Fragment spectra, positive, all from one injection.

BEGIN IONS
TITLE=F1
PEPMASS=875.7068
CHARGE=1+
571.4753 2 C37H63O4+
573.4891 18
575.5034 3
595.4667 2 C37H64NaO4+
597.4869 2
599.5045 12
621.4825 1 C39H66NaO4+
835.7258 1
853.7297 4
870.7552 7
872.9117 1
875.7083 100 C55H96NaO6+ precursor
END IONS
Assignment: Ion C55H96NaO6+, likely [M+Na]+ of C55H96O6; structure open. Class: Glycerolipids. Observed at 597 s.

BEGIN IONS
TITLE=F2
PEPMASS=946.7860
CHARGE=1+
293.2275 1
311.2343 1
313.2748 1
573.4856 1
575.5004 1
601.5182 20 C39H69O4+
603.5372 1
623.5000 4
625.5151 2
647.5014 2
649.5187 1
673.5193 4 C45H69O4+
872.7685 1
887.7836 10 C60H103O4+ (CHNO2 lost)
925.7382 9
927.7397 60
929.7590 4 C61H101O6+ (NH3 lost)
946.7837 100 C61H104NO6+ precursor
END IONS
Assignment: Level 3: TG 58:9 | C61H100O6 | [M+NH4]+. Only the total of carbons and double bonds is known. Observed at 607 s.

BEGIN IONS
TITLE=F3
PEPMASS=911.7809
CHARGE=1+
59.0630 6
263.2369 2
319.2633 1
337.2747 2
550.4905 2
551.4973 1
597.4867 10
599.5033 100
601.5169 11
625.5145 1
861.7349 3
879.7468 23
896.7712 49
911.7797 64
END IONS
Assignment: Ion formula C57H103N2O6+; adduct and structure open. This ion alone may not settle the call. Observed at 599 s.

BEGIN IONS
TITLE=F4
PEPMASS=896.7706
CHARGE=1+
245.2256 1
261.2206 1
263.2362 2
337.2729 2
478.3876 1
525.4632 1
535.4720 2
547.4670 1
549.4836 1
550.4902 2
551.4922 2
573.4871 1
577.8521 1
597.4860 10 C39H65O4+
599.5002 64
601.5155 10
617.5120 1
625.5148 1
742.0078 3
806.5701 2
806.7220 5
861.7293 3 C57H97O5+ (H2O + NH3 lost)
879.7405 35 C57H99O6+ (NH3 lost)
893.9046 2
896.7661 100 C57H102NO6+ precursor
END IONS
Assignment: Lipid: TG 54:6 (C57H98O6, [M+NH4]+). Only the total of carbons and double bonds is known. Co-elutes with F3, which gives this ion as a fragment: possibly formed in the source. Observed at 599 s.

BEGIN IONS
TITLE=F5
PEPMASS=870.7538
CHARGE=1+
197.0813 1
237.2221 1
245.2274 1
261.2222 2
263.2377 3 C18H31O+
311.2578 2
319.2633 1
337.2736 2
524.4758 1
525.4704 2
547.4666 1
571.4722 13 C37H63O4+
573.4866 76 C37H65O4+
575.5021 19 C37H67O4+
597.4875 9 C39H65O4+
599.5022 55 C39H67O4+
601.5173 4 C39H69O4+
835.7177 5 C55H95O5+ (H2O + NH3 lost)
853.7261 42 C55H97O6+ (NH3 lost)
863.6915 14
867.9795 3
870.7528 100 C55H100NO6+ precursor
END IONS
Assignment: Level 3: TG 52:5 | C55H96O6 | [M+NH4]+. Observed at 597 s.

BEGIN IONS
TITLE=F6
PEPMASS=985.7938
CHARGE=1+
203.1788 1
269.2286 1
287.2352 1
313.2744 4
599.5005 21
623.4988 16 C36H67N2O6+
671.5052 5 C45H67O4+
901.7263 34 C59H97O6+ (C4H8N2 lost)
917.7007 11
927.7408 3
935.7782 4 C59H103N2O6+ (C4H2 lost)
935.8237 2
944.6965 2
944.7725 100 C61H102NO6+ (C2H3N lost)
985.8077 11 C63H105N2O6+ precursor
END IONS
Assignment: Ion formula C63H105N2O6+; adduct and structure open. This ion alone may not settle the call. Observed at 603 s.

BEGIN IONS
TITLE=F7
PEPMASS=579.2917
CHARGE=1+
300.1873 1
301.1413 100 C16H22NaO4+
413.2662 29 C24H38NaO4+ (C8H6O4 lost)
478.3896 18
579.2852 11
END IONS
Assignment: Ion formula C32H44NaO8+; adduct and structure open. Observed at 584 s.

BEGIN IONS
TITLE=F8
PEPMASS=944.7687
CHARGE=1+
203.1777 1
269.2259 1
287.2335 1
311.2372 1
313.2711 3
599.5009 13 C39H67O4+
601.5159 1
621.4844 1
623.5021 10 C41H67O4+
671.5033 3 C45H67O4+
898.7797 2
901.7249 55 C59H97O6+ (C2H5N lost)
917.6978 19
917.8244 1
927.7432 2 C61H99O6+ (NH3 lost)
935.6375 1
935.6804 1
935.7840 12
944.7694 100 C61H102NO6+ precursor
END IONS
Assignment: triacylglycerol; TG 58:10; C61H98O6; [M+NH4]+. Only the total of carbons and double bonds is known. Co-elutes with F6, which gives this ion as a fragment: possibly formed in the source. Observed at 603 s.

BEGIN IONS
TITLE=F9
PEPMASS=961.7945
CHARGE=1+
337.2753 1
339.2925 1
573.4904 2
575.5002 15 C32H67N2O6+
599.5004 14
601.5166 16
621.4902 5 C41H65O4+
623.5062 6 C41H67O4+
625.5179 1
647.5014 1
649.5192 3
876.7192 2
879.7465 2
896.7632 5
903.7386 7
911.7800 19 C57H103N2O6+ (C4H2 lost)
920.6872 3
920.7695 100 C59H102NO6+ (C2H3N lost)
961.8016 16 C61H105N2O6+ precursor
END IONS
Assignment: Ion formula C61H105N2O6+; adduct and structure open. This ion alone may not settle the call. Observed at 599 s.

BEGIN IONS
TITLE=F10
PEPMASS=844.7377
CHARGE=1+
237.2212 2
245.2264 1
261.2212 1
263.2370 3
311.2586 2
337.2739 1
545.4564 10 C35H61O4+
547.4711 59 C35H63O4+
549.4880 6 C35H65O4+
571.4714 5 C37H63O4+
571.6664 1
573.4865 79 C37H65O4+
575.5022 3 C37H67O4+
599.5033 22 C39H67O4+
601.5186 8 C39H69O4+
809.7006 3 C53H93O5+ (H2O + NH3 lost)
823.6810 7
827.7124 24 C53H95O6+ (NH3 lost)
842.0421 2
844.7382 100 C53H98NO6+ precursor
END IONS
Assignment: Level 3: TG 50:4 | C53H94O6 | [M+NH4]+. Observed at 593 s.

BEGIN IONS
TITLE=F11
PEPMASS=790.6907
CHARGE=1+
184.0738 8
311.2602 1
400.2480 1
473.2665 5
473.3435 1
491.4114 3 C31H55O4+
493.4284 8 C31H57O4+
495.4402 4 C31H59O4+
517.4224 6
519.4424 12 C33H59O4+
521.4532 2
533.4568 1
545.4562 7 C35H61O4+
547.4756 11 C35H63O4+
549.4883 1
573.4861 4 C37H65O4+
575.5036 7 C37H67O4+
577.4993 1
577.5344 1
599.4945 2
601.5150 1
603.5350 1
605.5510 5 C39H73O4+ (C10H19NO2 lost)
641.5908 1
649.5092 3
723.4877 4
744.4630 1
773.6759 2
773.7784 1
773.8156 1
782.3906 1
782.5672 50
782.7075 3
782.7465 2
782.7799 1
790.6920 100 C49H92NO6+ precursor
END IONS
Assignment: Level 3: TG 46:3 | C49H88O6 | [M+NH4]+. Observed at 577 s.

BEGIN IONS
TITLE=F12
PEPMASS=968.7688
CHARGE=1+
293.2256 1
311.2375 2 C22H31O+
313.2740 2 C19H37O3+
599.5041 1
600.5045 1
601.5215 1
602.5215 1
621.4954 1
623.5018 38 C41H67O4+
624.5021 1
625.5104 1
695.5023 6 C47H67O4+
875.7079 2 C57H95O6+ (C6H7N lost)
885.6758 9
904.7462 1
921.7667 17
951.7467 5 C63H99O6+ (NH3 lost)
965.6760 1
968.7680 100 C63H102NO6+ precursor
END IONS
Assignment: Lipid: TG 60:12 (C63H98O6, [M+NH4]+). Observed at 597 s.

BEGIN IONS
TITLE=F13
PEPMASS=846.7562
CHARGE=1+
237.2209 2
263.2368 2
265.2522 1
311.2590 1
313.2724 1
547.4709 49 C35H63O4+
549.4871 35 C35H65O4+
573.4868 36 C37H65O4+
575.5015 78 C37H67O4+
577.5137 1
601.5182 13 C39H69O4+
603.5347 3
811.7167 2
825.6944 9
829.7280 12 C53H97O6+ (NH3 lost)
844.0505 3
846.7530 100 C53H100NO6+ precursor
END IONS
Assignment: Level 3: TG 50:3 | C53H96O6 | [M+NH4]+. Observed at 604 s.

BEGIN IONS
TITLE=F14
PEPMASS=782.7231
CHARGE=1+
135.1169 1
149.1306 1
184.0710 2
184.0804 1
211.2040 1
225.2187 1
239.2326 1
241.0109 1
313.2679 1
481.4279 2 C30H57O4+
495.4358 6
509.4562 45 C32H61O4+
521.8152 2
523.4673 37
537.4841 35
547.7387 1
549.3358 1
549.4868 37
549.5438 1
549.5597 1
549.5912 1
549.6184 1
551.5006 8 C35H67O4+
565.5131 3
599.5011 1
641.6434 1
723.4904 3
733.7130 1
782.7205 100 C48H96NO6+ precursor
END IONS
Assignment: Lipid: TG 45:0 (C48H92O6, [M+NH4]+). Observed at 606 s.

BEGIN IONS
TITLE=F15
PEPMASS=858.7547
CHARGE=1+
237.2218 2
263.2342 2
265.2520 1
311.2589 1
547.4719 46 C35H63O4+
549.4869 38 C35H65O4+
559.4719 3
561.4846 17
563.5009 4
573.4870 44 C37H65O4+
575.5026 100 C37H67O4+
585.4832 3
587.5013 5 C38H67O4+
599.4942 11 C38H65NO4+•
601.5148 18
603.5340 2
811.7164 1
829.7276 6 C53H97O6+ (CH3N lost)
841.7266 6 C54H97O6+ (NH3 lost)
846.7532 35
858.7548 85 C54H100NO6+ precursor
END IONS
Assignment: Ion formula C54H100NO6+; adduct and structure open. Class: Glycerolipids. Observed at 605 s.

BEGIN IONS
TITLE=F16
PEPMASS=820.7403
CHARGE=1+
237.2207 2
239.2361 1
263.2369 1
313.2742 1
521.4552 25 C33H61O4+
523.4708 29 C33H63O4+
547.4702 67 C35H63O4+
549.4857 81 C35H65O4+
575.5016 46 C37H67O4+
577.5181 7 C37H69O4+
603.5342 2
799.6804 7
803.7118 5 C51H95O6+ (NH3 lost)
818.1188 3
820.7370 100 C51H98NO6+ precursor
END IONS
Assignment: Lipid: TG 48:2 (C51H94O6, [M+NH4]+). Observed at 604 s.

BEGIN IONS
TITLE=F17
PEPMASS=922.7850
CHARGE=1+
203.1793 1
269.2271 1
287.2375 1 C20H31O+
313.2611 1
337.2718 1
339.2887 1 C21H39O3+
575.5017 4 C37H67O4+
577.5200 1
599.5020 1
601.5193 16 C39H69O4+
603.5341 4 C39H71O4+
623.5048 6 C41H67O4+
625.5184 6 C41H69O4+
649.5190 3 C43H69O4+
651.5350 1
887.7510 1
905.7613 8 C59H101O6+ (NH3 lost)
913.7998 24
919.8434 1
922.7861 100 C59H104NO6+ precursor
END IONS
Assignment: triacylglycerol; TG 56:7; C59H100O6; [M+NH4]+. Observed at 610 s.

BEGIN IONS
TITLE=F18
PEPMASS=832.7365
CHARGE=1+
211.2061 1
237.2234 1
239.2356 1
495.4377 13
521.4562 64 C33H61O4+
523.4707 48 C33H63O4+
533.4560 2
535.4711 9 C34H63O4+
537.4846 2
547.4737 3
549.4886 56 C35H65O4+
551.5069 7 C35H67O4+
559.4741 3
561.4828 10
573.4884 5 C37H65O4+
575.5034 4 C37H67O4+
577.5200 6 C37H69O4+
587.5065 1
768.7098 3
773.6736 2
794.7238 100 C49H96NO6+ (C3H2 lost)
815.7037 2
832.7397 55 C52H98NO6+ precursor
END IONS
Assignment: Ion formula C52H98NO6+; adduct and structure open. Observed at 601 s.

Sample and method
Organism: Mus musculus
Sample: genotype: wild type; time: 1 year old; material: retinal tissue
Study: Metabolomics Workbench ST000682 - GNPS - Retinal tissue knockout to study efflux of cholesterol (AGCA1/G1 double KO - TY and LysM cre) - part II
